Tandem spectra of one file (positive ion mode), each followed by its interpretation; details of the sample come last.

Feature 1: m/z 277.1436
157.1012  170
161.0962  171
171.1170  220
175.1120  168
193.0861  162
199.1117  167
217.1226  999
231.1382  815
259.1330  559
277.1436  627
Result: The ion is C16H21O4+. Observed at 7.6 min.
Annotated peaks: 277.1436 precursor; 259.1330 C16H19O3+ loss of H2O; 231.1382 C15H19O2+ loss of CH2O2; 217.1226 C14H17O2+ loss of C2H4O2; 199.1117 C14H15O+ loss of C2H6O3; 193.0861 C11H13O3+ loss of C5H8O; 175.1120 C12H15O+; 171.1170 C13H15+; 161.0962 C11H13O+; 157.1012 C12H13+

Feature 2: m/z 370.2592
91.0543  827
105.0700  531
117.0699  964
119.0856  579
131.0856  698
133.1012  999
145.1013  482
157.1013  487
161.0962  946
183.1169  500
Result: The ion is C20H36NO5+. Observed at 7.6 min.
Annotated peaks: 183.1169 C14H15+; 161.0962 C11H13O+; 157.1013 C12H13+; 119.0856 C9H11+; 117.0699 C9H9+; 105.0700 C8H9+; 91.0543 C7H7+

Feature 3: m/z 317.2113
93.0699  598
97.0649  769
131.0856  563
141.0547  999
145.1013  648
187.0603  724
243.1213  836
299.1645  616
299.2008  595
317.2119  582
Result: The ion is C20H29O3+. Observed at 7.6 min.
Annotated peaks: 317.2119 precursor; 299.2008 C20H27O2+ loss of H2O; 141.0547 C7H9O3+; 97.0649 C6H9O+; 93.0699 C7H9+

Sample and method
Source given for the study: Ocean Environmental Samples
Acquired on: Q Exactive
Setting: ocean, CCE P2107 cruise
Method: Q Exactive
Data set: 220420 CCEP2107JA EnvMetabOrbi
Tags: Ocean
